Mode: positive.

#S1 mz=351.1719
**dominant (> 30 %)** 196.1120 [C14H14N+]
**intermediate (5–30 %)** 57.0329 [C3H5O+], 70.0649 [C4H8N+], 72.0802 [C4H10N+], 98.0595 [C5H8NO+], 139.0384 [C7H7O3+], 140.0702 [C7H10NO2+], 154.0649 [C11H8N+], 167.0729 [C12H9N+•], 168.0805 [C12H10N+], 178.0862 [C10H12NO2+], 181.0887 [C13H11N+•]
**minor (≤ 5 %)** 81.0330, 108.0802, 109.0637, 130.0654, 156.0815, 179.0844, 180.0800, 194.0969, 277.0988
ID: C21H23N2O3+; most likely C21H22N2O3 as [M+H]+. No structure assigned. Observed at 7.7 min.

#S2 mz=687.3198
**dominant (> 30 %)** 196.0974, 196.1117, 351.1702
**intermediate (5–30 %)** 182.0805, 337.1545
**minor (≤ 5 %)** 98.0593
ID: No confident match or formula. Observed at 7.7 min.

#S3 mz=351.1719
**dominant (> 30 %)** 196.1117 [C14H14N+]
**intermediate (5–30 %)** 70.0642 [C4H8N+], 98.0595 [C5H8NO+], 139.0380 [C7H7O3+], 140.0700 [C7H10NO2+], 150.0915 [C9H12NO+], 154.0648 [C11H8N+], 167.0729 [C12H9N+•], 168.0801 [C12H10N+], 178.0861 [C10H12NO2+], 181.0881 [C13H11N+•]
**minor (≤ 5 %)** 55.0532, 57.0325, 58.0650, 72.0796, 108.0801, 136.0754 [C8H10NO+], 179.0853, 180.0802, 194.0964
ID: C21H23N2O3+; most likely C21H22N2O3 as [M+H]+. No structure assigned. Observed at 7.7 min.

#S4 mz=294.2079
**dominant (> 30 %)** 57.0692 [C4H9+], 161.0965 [C11H13O+], 203.1065, 221.1172 [C13H17O3+ (loss of C4H11N)]
**intermediate (5–30 %)** 159.0803 [C11H11O+], 165.0549 [C9H9O3+], 175.1115 [C12H15O+], 179.1068 [C11H15O2+], 222.1171
**minor (≤ 5 %)** 41.0382, 55.0171 [C3H3O+], 59.0485 [C3H7O+], 71.0485 [C4H7O+], 147.0424, 161.1928, 185.0947, 219.1390, 277.0992
ID: Ion formula C17H28NO3+; adduct and structure open. Observed at 7.7 min.

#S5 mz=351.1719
**dominant (> 30 %)** 196.1117 [C14H14N+]
**intermediate (5–30 %)** 57.0326 [C3H5O+], 70.0645 [C4H8N+], 72.0797 [C4H10N+], 98.0593 [C5H8NO+], 139.0386 [C7H7O3+], 140.0702 [C7H10NO2+], 154.0647 [C11H8N+], 167.0729 [C12H9N+•], 168.0806 [C12H10N+], 178.0859 [C10H12NO2+], 179.0838, 180.0796 [C13H10N+], 181.0885 [C13H11N+•]
**minor (≤ 5 %)** 41.0388, 80.0497, 95.0497, 108.0804, 130.0656, 136.0703, 221.1075, 277.0938
ID: C21H23N2O3+; most likely C21H22N2O3 as [M+H]+. No structure assigned. Observed at 7.8 min.

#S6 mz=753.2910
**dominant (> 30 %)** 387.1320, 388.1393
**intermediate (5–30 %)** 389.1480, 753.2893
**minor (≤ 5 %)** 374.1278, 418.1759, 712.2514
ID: No confident match or formula. Observed at 7.9 min.

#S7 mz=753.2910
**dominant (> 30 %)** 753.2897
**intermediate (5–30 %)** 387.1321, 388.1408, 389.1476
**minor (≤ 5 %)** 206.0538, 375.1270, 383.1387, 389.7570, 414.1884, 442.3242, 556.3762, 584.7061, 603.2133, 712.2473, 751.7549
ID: Unknown. Observed at 8.0 min.

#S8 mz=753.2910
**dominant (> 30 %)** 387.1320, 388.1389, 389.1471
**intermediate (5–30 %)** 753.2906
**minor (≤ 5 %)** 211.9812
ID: Unassigned. Observed at 8.0 min.

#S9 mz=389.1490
**dominant (> 30 %)** 60.0439 [C2H6NO+], 70.0282 [C3H4NO+], 81.0697 [C6H9+]
**intermediate (5–30 %)** 43.0166, 43.0528, 55.0531 [C4H7+], 69.0689 [C5H9+], 71.0494 [C4H7O+], 72.0448 [C3H6NO+], 79.0540 [C6H7+], 80.0493 [C5H6N+], 82.0278 [C4H4NO+], 93.0689 [C7H9+], 98.0242 [C4H4NO2+], 149.0959 [C10H13O+], 193.0687, 250.0303, 266.2817, 285.0485, 389.1490 [C21H22N2NaO4+ (precursor)]
**minor (≤ 5 %)** 88.0407, 91.0545, 100.0856, 108.0906
ID: Ion formula C21H22N2NaO4+; adduct and structure open. Another ion of the same compound would help confirm this. Observed at 8.0 min.

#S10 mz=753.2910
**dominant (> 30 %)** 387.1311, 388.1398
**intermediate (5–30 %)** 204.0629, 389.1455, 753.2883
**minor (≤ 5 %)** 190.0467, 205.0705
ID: No annotation. Observed at 8.0 min.

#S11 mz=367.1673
**dominant (> 30 %)** 349.1545 [C21H21N2O3+ (loss of H2O)], 367.1658 [C21H23N2O4+ (precursor)]
**intermediate (5–30 %)** 160.0756 [C10H10NO+], 182.0812 [C9H12NO3+], 221.0416, 226.1217 [C15H16NO+], 266.1199
**minor (≤ 5 %)** 98.0585, 154.0498 [C7H8NO3+], 156.9602, 160.0941, 164.0675, 165.0553, 190.0829, 191.0696 [C11H11O3+], 194.0110, 207.0883, 239.1190, 255.1493 [C16H19N2O+], 262.0854 [C17H12NO2+], 266.0799 [C16H12NO3+], 267.1226, 279.1507, 280.0583 [C16H10NO4+ (loss of C5H13N)], 307.1469, 308.1297, 325.1537 [C19H21N2O3+ (loss of C2H2O)], 350.1389 [C21H20NO4+ (loss of NH3)]
ID: Ion formula C21H23N2O4+; adduct and structure open. Observed at 8.0 min.

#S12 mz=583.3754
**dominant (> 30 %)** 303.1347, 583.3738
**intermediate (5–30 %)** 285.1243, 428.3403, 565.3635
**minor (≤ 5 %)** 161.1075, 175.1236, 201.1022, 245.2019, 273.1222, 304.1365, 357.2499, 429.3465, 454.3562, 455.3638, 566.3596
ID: No annotation. Observed at 8.0 min.

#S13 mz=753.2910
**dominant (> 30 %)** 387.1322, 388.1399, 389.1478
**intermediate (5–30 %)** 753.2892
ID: Unassigned. Observed at 8.0 min.

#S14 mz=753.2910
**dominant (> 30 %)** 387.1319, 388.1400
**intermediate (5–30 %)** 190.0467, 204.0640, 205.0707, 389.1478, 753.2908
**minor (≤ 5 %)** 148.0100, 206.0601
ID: Not annotated. Observed at 8.0 min.

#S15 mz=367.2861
**dominant (> 30 %)** 263.2370 [C18H31O+], 367.2846 [C22H39O4+ (precursor)]
**intermediate (5–30 %)** 55.0532 [C4H7+], 67.0533 [C5H7+], 81.0697 [C6H9+], 87.0425, 95.0855 [C7H11+], 97.1004 [C7H13+], 107.0853 [C8H11+], 109.1009 [C8H13+], 113.0952 [C7H13O+], 121.1003 [C9H13+], 123.1172 [C9H15+], 135.1153, 137.1318 [C10H17+], 149.1330 [C11H17+], 161.1317 [C12H17+], 163.1470 [C12H19+], 175.1467 [C13H19+], 245.2261 [C18H29+], 349.2756
**minor (≤ 5 %)** 69.0698 [C5H9+], 79.0535 [C6H7+], 85.0635, 111.1153, 133.1017, 147.1171 [C11H15+], 155.1433 [C10H19O+]
ID: Level 3: related to the [M+H-2H2O]+ ion of bempedoic acid, CC(C)(CCCCCC(O)CCCCCC(C)(C)C(=O)O)C(=O)O, with +C3H6O (+58.0419 Da). Ion formula C22H39O4+. Treat the relationship as a lead only. Observed at 8.1 min.

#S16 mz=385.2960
**dominant (> 30 %)** 69.0328, 81.0696 [C6H9+], 87.0435, 95.0842, 97.0999 [C7H13+], 109.1003 [C8H13+], 123.1166 [C9H15+], 133.1011 [C10H13+], 163.1478 [C12H19+], 245.2269, 263.2356 [C18H31O+]
**intermediate (5–30 %)** 57.0698, 67.0534, 71.0850, 79.0538 [C6H7+], 83.0859 [C6H11+], 85.0650, 107.0842, 119.0856 [C9H11+], 135.1159 [C10H15+], 137.1320 [C10H17+], 147.1165 [C11H15+], 149.1324 [C11H17+], 161.1319 [C12H17+], 175.1485 [C13H19+], 184.0758, 367.2822 [C22H39O4+ (loss of H2O)], 385.2930 [C22H41O5+ (precursor)]
ID: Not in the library, but it fragments like MG 18:2 offset by +30.0106 = +CH2O. Formula C22H40O5, [M+H]+. The formula is firmer than the structure. Observed at 8.1 min.

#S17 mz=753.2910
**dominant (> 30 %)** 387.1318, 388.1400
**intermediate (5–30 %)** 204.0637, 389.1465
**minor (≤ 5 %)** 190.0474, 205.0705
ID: No annotation. Observed at 8.2 min.

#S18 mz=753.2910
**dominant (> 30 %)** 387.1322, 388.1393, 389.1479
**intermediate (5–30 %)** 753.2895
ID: Unknown. Observed at 8.3 min.

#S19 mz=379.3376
**dominant (> 30 %)** 69.0692 [C5H9+]
**intermediate (5–30 %)** 57.0692 [C4H9+], 83.0849 [C6H11+], 95.0849 [C7H11+], 107.0849 [C8H11+], 123.1146, 125.1321 [C9H17+], 133.1016 [C10H13+], 145.1002 [C11H13+], 147.1166 [C11H15+], 159.1165 [C12H15+], 187.1481 [C14H19+], 196.0960, 199.1476 [C15H19+], 253.1940 [C19H25+], 357.7684, 379.3356 [C28H43+ (precursor)]
**minor (≤ 5 %)** 81.0696 [C6H9+], 93.0688, 131.0847 [C10H11+], 135.1177, 149.1324, 157.1023, 171.1157 [C13H15+], 201.1648, 227.1779, 295.2428, 309.2573
ID: Ion formula C28H43+; adduct and structure open. Likely class: Steroids and steroid derivatives. Observed at 8.3 min.
Possible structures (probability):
- Ergosterol, CC(C)C(C)C=CC(C)C1CCC2C3=CC=C4CC(O)CCC4(C)C3CCC21C as [M+H-H2O]+ (26%)
- CC(C)C(C)C=CC(C)C1CCC2C3C(O)C=C4CC(O)CCC4(C)C3CCC12C as [M+H-2H2O]+ (8%)
- CC1=C(C=CC2=CCCC3(C)C2CCC3C(C)C=CC(C)C(C)C)CC(O)CC1 as [M+H-H2O]+ (4%)
- ergosta-7,22-diene-3beta,6beta-diol, CC(C)C(C)C=CC(C)C1CCC2C3=CC(O)C4CC(O)CCC4(C)C3CCC21C as [M+H-2H2O]+ (3%)
- other (59%)

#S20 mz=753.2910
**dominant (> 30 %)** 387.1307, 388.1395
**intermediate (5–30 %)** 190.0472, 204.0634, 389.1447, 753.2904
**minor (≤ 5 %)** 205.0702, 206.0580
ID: No confident match or formula. Observed at 8.3 min.

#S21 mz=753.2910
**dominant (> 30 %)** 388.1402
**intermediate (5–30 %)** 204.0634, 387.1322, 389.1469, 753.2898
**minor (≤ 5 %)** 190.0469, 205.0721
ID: Not annotated. Observed at 8.3 min.

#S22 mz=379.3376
**dominant (> 30 %)** 57.0693 [C4H9+], 69.0692 [C5H9+], 83.0852 [C6H11+]
**intermediate (5–30 %)** 41.0382 [C3H5+], 85.0636, 95.0846 [C7H11+], 109.1002 [C8H13+], 121.1016 [C9H13+], 125.1315 [C9H17+], 127.0740, 145.1002 [C11H13+], 149.1318 [C11H17+], 157.1014 [C12H13+], 159.1161 [C12H15+], 171.1174, 199.1477 [C15H19+], 253.1938 [C19H25+], 379.3347 [C28H43+ (precursor)]
**minor (≤ 5 %)** 81.0696 [C6H9+], 91.0380, 107.0843 [C8H11+], 131.0849 [C10H11+], 133.1017, 143.0839, 173.1313 [C13H17+], 198.0907, 227.1770, 309.2599
ID: Ion formula C28H43+; adduct and structure open. Observed at 8.3 min.
Possible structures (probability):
- Ergosterol, CC(C)C(C)C=CC(C)C1CCC2C3=CC=C4CC(O)CCC4(C)C3CCC21C as [M+H-H2O]+ (26%)
- CC(C)C(C)C=CC(C)C1CCC2C3C(O)C=C4CC(O)CCC4(C)C3CCC12C as [M+H-2H2O]+ (8%)
- CC1=C(C=CC2=CCCC3(C)C2CCC3C(C)C=CC(C)C(C)C)CC(O)CC1 as [M+H-H2O]+ (4%)
- ergosta-7,22-diene-3beta,6beta-diol, CC(C)C(C)C=CC(C)C1CCC2C3=CC(O)C4CC(O)CCC4(C)C3CCC21C as [M+H-2H2O]+ (3%)
- other (59%)

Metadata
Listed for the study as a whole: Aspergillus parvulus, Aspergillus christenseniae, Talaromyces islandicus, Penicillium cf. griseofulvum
Instrument: 6545 Q-TOF LC/MS
Study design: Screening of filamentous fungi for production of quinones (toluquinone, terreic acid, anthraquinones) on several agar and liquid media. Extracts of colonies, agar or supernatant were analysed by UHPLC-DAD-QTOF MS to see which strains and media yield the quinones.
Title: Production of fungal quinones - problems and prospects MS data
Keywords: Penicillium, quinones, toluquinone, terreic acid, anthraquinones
